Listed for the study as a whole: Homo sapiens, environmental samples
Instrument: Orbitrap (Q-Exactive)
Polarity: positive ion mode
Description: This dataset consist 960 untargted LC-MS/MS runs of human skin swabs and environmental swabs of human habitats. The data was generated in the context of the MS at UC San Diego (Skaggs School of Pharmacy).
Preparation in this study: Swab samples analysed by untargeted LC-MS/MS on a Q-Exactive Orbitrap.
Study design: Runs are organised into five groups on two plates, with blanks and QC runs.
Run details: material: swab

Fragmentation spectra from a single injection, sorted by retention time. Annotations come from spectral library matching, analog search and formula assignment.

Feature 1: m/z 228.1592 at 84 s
81.071 68
84.046 62
85.065 171 C5H9O+
86.097 122
93.071 57
95.050 77 C6H7O+
95.086 92 C7H11+
99.044 84 C5H7O2+
100.112 272
107.086 84 C8H11+
109.065 141 C7H9O+
109.103 58
111.082 61
114.092 144
116.071 162
121.103 63
123.081 999 C8H11O+
124.085 98
125.060 97 C7H9O2+
125.098 65
147.082 68
151.075 157 C9H11O2+ (C3H11NO lost)
155.072 58
165.091 723 C10H13O2+ (C2H9NO lost)
166.095 90
167.070 74
167.107 146 C10H15O2+ (C2H7NO lost)
169.088 69
181.052 74
183.104 86
184.096 125 C9H14NO3+ (C3H8 lost)
193.088 58
203.060 76
209.165 94
212.091 247
212.131 173
Call: The ion is C12H22NO3+.

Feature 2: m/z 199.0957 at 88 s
81.070 30
91.055 77 C7H7+
93.070 158 C7H9+
95.050 130 C6H7O+
95.086 31
97.065 37
99.044 106 C5H7O2+
102.092 83
103.055 36
109.065 34
111.081 43 C7H11O+ (C3H4O3 lost)
121.065 199 C8H9O+ (C2H6O3 lost)
123.081 33
128.951 37
135.080 58 C9H11O+ (CH2O2 + H2O lost)
139.075 60 C8H11O2+ (C2H4O2 lost)
140.047 65
141.091 32
146.961 31
149.060 66 C9H9O2+ (CH6O2 lost)
153.091 44 C9H13O2+ (CH2O2 lost)
154.086 116
155.070 30
163.075 39
165.091 33
166.062 108 C9H10O3+•
181.086 999 C10H13O3+ (H2O lost)
182.090 129
183.102 51
199.094 112 precursor
Call: The ion is C10H15O4+.

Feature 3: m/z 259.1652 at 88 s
96.081 75 C6H10N+
111.044 32
114.092 999 C6H12NO+
115.095 76
128.071 31
131.118 34
206.117 55 C12H16NO2+ (2 H2O + NH3 lost)
224.128 90 C12H18NO3+ (H2O + NH3 lost)
241.154 200 C12H21N2O3+ (H2O lost)
242.158 31
259.165 86 precursor
Call: Ion C12H23N2O4+, likely [M+H]+ of C12H22N2O4; structure open. Class: Fatty Acyls.
Ranked candidates for C12H22N2O4 [M+H]+: NC(=O)CCCCCNC(=O)CCCCC(=O)O (in silico) (15%); something else (85%)

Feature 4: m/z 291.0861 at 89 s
123.044 548 C7H7O2+
124.047 42
139.039 999 C7H7O3+
140.042 87
147.044 177 C9H7O2+
151.039 32 C8H7O3+
161.060 60 C10H9O2+
165.054 178 C9H9O3+
179.070 36 C10H11O3+
207.065 109 C11H11O4+ (C4H4O2 lost)
291.086 61 precursor
Call: epicatechin, C15H14O6, [M+H]+, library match (level 2). SMILES Oc1cc(O)c2c(c1)OC(c1ccc(O)c(O)c1)C(O)C2 Ambiguous: 3`,4,4`,5,7-Pentahydroxyflavan (Oc1cc(O)c2c(c1)OC(c1ccc(O)c(O)c1)CC2O) fits too.

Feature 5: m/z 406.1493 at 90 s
87.045 71 C4H7O2+
104.071 251 C4H10NO2+
123.044 134 C7H7O2+
139.039 86 C7H7O3+
147.044 61 C9H7O2+
151.039 475 C8H7O3+
152.042 47
163.041 33
165.055 63 C9H9O3+
181.049 71 C9H9O4+
193.050 45 C10H9O4+
285.075 46 C16H13O5+
303.038 32
303.053 47
303.086 999 C16H15O6+
304.089 216
Call: Ion C20H24NO8+, likely [M+H]+ of C20H23NO8; structure open.
Ranked candidates for C20H23NO8 [M+H]+: O=C(O)CCCNCc1c(O)cc(O)c2c1OC(c1ccc(O)c(O)c1)C(O)C2 (in silico) (20%); something else (80%)

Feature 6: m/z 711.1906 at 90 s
123.044 446 C7H7O2+
127.039 999 C6H7O3+
128.044 34
135.044 240 C8H7O2+
139.039 747 C7H7O3+
140.043 51
151.039 190 C8H7O3+
163.039 592 C9H7O3+
164.045 71
165.057 82
205.050 45 C11H9O4+
229.053 81
233.048 84
243.068 34
245.048 59
247.060 390 C13H11O5+
248.066 34
257.048 62
259.064 144
271.060 279 C15H11O5+
272.068 75
275.055 194 C14H11O6+
283.060 131 C16H11O5+
287.055 374 C15H11O6+
288.060 33
289.070 333 C15H13O6+
290.079 32
291.086 400 C15H15O6+
292.093 85
299.060 95
301.070 192 C16H13O6+
409.091 237 C22H17O8+
410.103 68
427.101 141 C22H19O9+
428.110 33
Call: Ion C35H35O16+, likely [M+H]+ of C35H34O16; structure open.
Ranked candidates for C35H34O16 [M+H]+: Oc1cc(O)c2c(c1)OC(c1ccc(O)c(O)c1)C(OC1OCC(O)C(O)C1O)C2c1c(O)cc(O)c2c1OC(c1ccc(O)c(O)c1)C(O)C2 (in silico) (16%); Oc1cc(O)c2c(c1)OC(c1ccc(O)c(O)c1)C(O)C2c1c(OC2OCC(O)C(O)C2O)cc(O)c2c1OC(c1ccc(O)c(O)c1)C(O)C2 (6%); something else (78%)

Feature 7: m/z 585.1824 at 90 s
97.030 32
123.044 406 C7H7O2+
124.049 35
139.039 999 C7H7O3+
140.042 79
147.044 115 C9H7O2+
151.041 35
163.039 44 C9H7O3+
165.055 215 C9H9O3+
181.051 31
207.065 49 C11H11O4+
271.081 41 C12H15O7+
273.080 35
291.086 489 C15H15O6+
292.089 87
383.138 31
Call: Ion C26H33O15+, likely [M+H]+ of C26H32O15; structure open.

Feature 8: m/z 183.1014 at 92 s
79.055 42 C6H7+
81.070 133 C6H9+
83.050 44 C5H7O+
85.065 53 C5H9O+ (C5H6O2 lost)
93.070 324 C7H9+ (C3H6O3 lost)
95.050 59 C6H7O+ (C4H8O2 lost)
95.086 320 C7H11+ (C3H4O3 lost)
96.089 31
97.065 369 C6H9O+ (C4H6O2 lost)
99.044 567 C5H7O2+ (C5H8O lost)
100.048 33
101.060 57 C5H9O2+ (C5H6O lost)
105.070 44 C8H9+ (C2H6O3 lost)
109.065 71 C7H9O+ (C3H6O2 lost)
109.101 170 C8H13+ (C2H2O3 lost)
113.060 38
113.964 99
119.086 181 C9H11+ (CH2O2 + H2O lost)
123.080 571 C8H11O+ (C2H4O2 lost)
124.084 59
125.060 999 C7H9O2+ (C3H6O lost)
126.063 88
127.075 118 C7H11O2+ (C3H4O lost)
131.974 42
133.028 62
137.060 36
137.096 586 C9H13O+ (CH2O2 lost)
138.091 42
138.100 63
141.091 98 C8H13O2+ (C2H2O lost)
147.080 227 C10H11O+ (2 H2O lost)
155.106 266 C9H15O2+ (CO lost)
165.091 791 C10H13O2+ (H2O lost)
166.095 98
183.101 485 precursor
Call: The ion is C10H15O3+. Possibly formed in the source.

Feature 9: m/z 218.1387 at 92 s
95.086 34
99.044 268 C5H7O2+
100.112 386
123.080 68 C8H11O+ (C2H9NO3 lost)
125.060 32
127.075 65 C7H11O2+ (C3H9NO2 lost)
137.096 58 C9H13O+ (CH7NO3 lost)
141.091 45 C8H13O2+ (C2H7NO2 lost)
146.117 192
155.106 118 C9H15O2+ (CH5NO2 lost)
165.091 225 C10H13O2+ (2 H2O + NH3 lost)
183.101 999 C10H15O3+ (H2O + NH3 lost)
184.105 144
194.943 31
Call: The ion is C10H20NO4+.

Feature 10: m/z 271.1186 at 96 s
89.061 11
93.071 13
95.049 19 C6H7O+
95.087 12
99.044 20 C5H7O2+
107.049 25 C7H7O+
109.065 24 C7H9O+
111.082 13
114.056 12
114.092 111
116.965 14
123.044 33 C7H7O2+
123.082 13
125.060 29 C7H9O2+
128.072 12
137.060 47 C8H9O2+
137.098 12
139.039 39
142.088 16
144.960 12
149.061 13
151.041 25
151.078 14
153.093 11
165.093 13
181.052 17
188.951 18
206.962 17
212.071 32 C13H10NO2+ (CH5N3 lost)
226.101 19
228.113 88 C13H14N3O+ (HNCO lost)
229.119 12
237.116 17
244.206 12
254.143 17
271.119 999 precursor
Call: Formula C14H14N4O2 ([M+H]+), rings plus double bonds: 10. No structure assigned.

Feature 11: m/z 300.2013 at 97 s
89.060 999 C4H9O2+ (piece *CCOCCO)
90.063 51
133.086 610
134.089 47
177.112 190
195.122 37
239.148 38
283.175 543 C12H27O7+ (NH3 lost)
284.178 93
Call: Best structure, with high confidence: Hexaethylene glycol, OCCOCCOCCOCCOCCOCCO (C12H26O7, [M+NH4]+).
Ranked candidates for C12H26O7 [M+NH4]+: Hexaethylene glycol, OCCOCCOCCOCCOCCOCCO (94%); something else (6%)

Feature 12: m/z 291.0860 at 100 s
123.044 493 C7H7O2+
124.047 46
139.039 999 C7H7O3+
140.042 91
147.044 176 C9H7O2+
161.059 46 C10H9O2+
165.054 170 C9H9O3+
179.070 31 C10H11O3+
207.065 101 C11H11O4+ (C4H4O2 lost)
291.086 57 precursor
Call: C15H14O6, seen as [M+H]+. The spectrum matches epicatechin, Oc1cc(O)c2c(c1)OC(c1ccc(O)c(O)c1)C(O)C2 (MSI level 2). The isomer 3`,4,4`,5,7-Pentahydroxyflavan (Oc1cc(O)c2c(c1)OC(c1ccc(O)c(O)c1)CC2O) fits about as well.

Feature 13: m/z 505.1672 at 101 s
123.044 38
137.060 155 C8H9O2+
139.039 70
203.052 999 C6H12NaO6+
204.055 76
325.104 169 C17H18NaO5+
326.108 34
505.167 632 precursor
Call: C23H30O11, [M+Na]+: Hovetrichoside A or an isomer (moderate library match). COc1cc(C(CO)C(OC2OC(CO)C(O)C(O)C2O)c2ccc(O)c(OC)c2)ccc1O

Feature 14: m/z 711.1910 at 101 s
123.044 360 C7H7O2+
127.039 999 C6H7O3+
128.042 68
135.044 226 C8H7O2+
139.039 769 C7H7O3+
140.042 58
147.044 54 C9H7O2+
151.039 159 C8H7O3+
163.039 452 C9H7O3+
165.055 99 C9H9O3+
205.049 58 C11H9O4+
229.049 51 C13H9O4+
233.044 78 C12H9O5+
243.065 49 C14H11O4+
247.060 409 C13H11O5+
248.063 64
257.044 86 C14H9O5+
259.060 181 C14H11O5+
271.059 300 C15H11O5+
272.063 58
275.054 244 C14H11O6+
283.059 137 C16H11O5+
287.054 335 C15H11O6+
288.058 60
289.070 306 C15H13O6+
290.074 54
291.086 402 C15H15O6+
292.089 73
299.055 83 C16H11O6+
301.070 209 C16H13O6+
303.086 52 C16H15O6+
409.091 311 C22H17O8+
410.095 92
427.102 196 C22H19O9+
428.104 52
579.150 54 C30H27O12+
Call: Ion C35H35O16+, likely [M+H]+ of C35H34O16; structure open.
Ranked candidates for C35H34O16 [M+H]+: Oc1cc(O)c2c(c1)OC(c1ccc(O)c(O)c1)C(OC1OCC(O)C(O)C1O)C2c1c(O)cc(O)c2c1OC(c1ccc(O)c(O)c1)C(O)C2 (in silico) (16%); Oc1cc(O)c2c(c1)OC(c1ccc(O)c(O)c1)C(O)C2c1c(OC2OCC(O)C(O)C2O)cc(O)c2c1OC(c1ccc(O)c(O)c1)C(O)C2 (6%); something else (78%)

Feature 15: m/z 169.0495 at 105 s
81.034 60 C5H5O+ (C3H4O3 lost)
81.070 85 C6H9+ (C2O4 lost)
95.086 32
99.044 39
107.086 46
109.029 310 C6H5O2+ (C2H4O2 lost)
109.065 146
111.008 54 C5H3O3+ (C3H6O lost)
111.044 80 C6H7O2+ (C2H2O2 lost)
123.080 70
126.031 176 C6H6O3+•
127.040 40 C6H7O3+ (C2H2O lost)
141.054 999 C7H9O3+ (CO lost)
142.058 94
151.039 53 C8H7O3+ (H2O lost)
151.075 42
154.026 46
155.034 93 C7H7O4+ (CH2 lost)
169.049 761 precursor
Call: The ion is C8H9O4+.

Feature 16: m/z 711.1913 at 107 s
123.044 441 C7H7O2+
127.039 999 C6H7O3+
128.044 65
135.044 207 C8H7O2+
139.039 740 C7H7O3+
140.044 68
147.046 53
151.039 173 C8H7O3+
163.039 464 C9H7O3+
165.055 93 C9H9O3+
185.081 141 C9H13O4+
205.052 51
233.044 72 C12H9O5+
233.153 93 C15H21O2+
245.048 47
247.060 391 C13H11O5+
248.067 67
257.048 63
259.059 166 C14H11O5+
271.064 281
272.068 49
275.055 218 C14H11O6+
283.060 167 C16H11O5+
287.054 334 C15H11O6+
289.070 301 C15H13O6+
290.078 51
291.086 390 C15H15O6+
292.093 62
299.060 56
301.070 198 C16H13O6+
303.091 53
397.154 51
409.091 322 C22H17O8+
410.096 94
411.114 51 C15H23O13+
427.101 193
Call: Ion C35H35O16+, likely [M+H]+ of C35H34O16; structure open.
Ranked candidates for C35H34O16 [M+H]+: Oc1cc(O)c2c(c1)OC(c1ccc(O)c(O)c1)C(OC1OCC(O)C(O)C1O)C2c1c(O)cc(O)c2c1OC(c1ccc(O)c(O)c1)C(O)C2 (in silico) (16%); Oc1cc(O)c2c(c1)OC(c1ccc(O)c(O)c1)C(O)C2c1c(OC2OCC(O)C(O)C2O)cc(O)c2c1OC(c1ccc(O)c(O)c1)C(O)C2 (6%); something else (78%)

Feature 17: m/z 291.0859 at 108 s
123.044 491 C7H7O2+
124.047 42
139.039 999 C7H7O3+
140.042 90
147.044 168 C9H7O2+
161.060 43 C10H9O2+
165.054 177 C9H9O3+
207.065 94 C11H11O4+ (C4H4O2 lost)
291.086 66 precursor
Call: [M+H]+, C15H14O6, Oc1cc(O)c2c(c1)OC(c1ccc(O)c(O)c1)C(O)C2, epicatechin [level 2] Alternative with the same formula: 3`,4,4`,5,7-Pentahydroxyflavan (Oc1cc(O)c2c(c1)OC(c1ccc(O)c(O)c1)CC2O). May be an in-source fragment of 16.

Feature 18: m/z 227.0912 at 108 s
95.050 125 C6H7O+
97.065 36
99.044 71 C5H7O2+
105.070 37
107.086 45 C8H11+
109.065 111 C7H9O+
109.101 34
123.081 63 C8H11O+
125.060 75 C7H9O2+
127.073 43
135.044 57 C8H7O2+ (C3H8O3 lost)
137.060 72 C8H9O2+ (C3H6O3 lost)
139.075 176 C8H11O2+ (C3H4O3 lost)
149.096 38
151.075 91 C9H11O2+ (C2H4O3 lost)
152.047 89
153.055 35
153.091 52 C9H13O2+ (C2H2O3 lost)
155.070 61 C8H11O3+ (C3H4O2 lost)
163.039 70 C9H7O3+ (C2H8O2 lost)
166.062 202 C9H10O3+•
167.070 999 C9H11O3+ (C2H4O2 lost)
167.107 34
168.073 121
178.062 625 C10H10O3+•
179.066 86
181.050 52 C9H9O4+ (C2H6O lost)
181.086 196 C10H13O3+ (CH2O2 lost)
183.065 66 C9H11O4+ (C2H4O lost)
193.086 35
195.065 218 C10H11O4+ (CH4O lost)
196.072 63
209.081 485 C11H13O4+ (H2O lost)
210.084 76
210.112 42
227.091 252 precursor
Call: The ion is C11H15O5+.
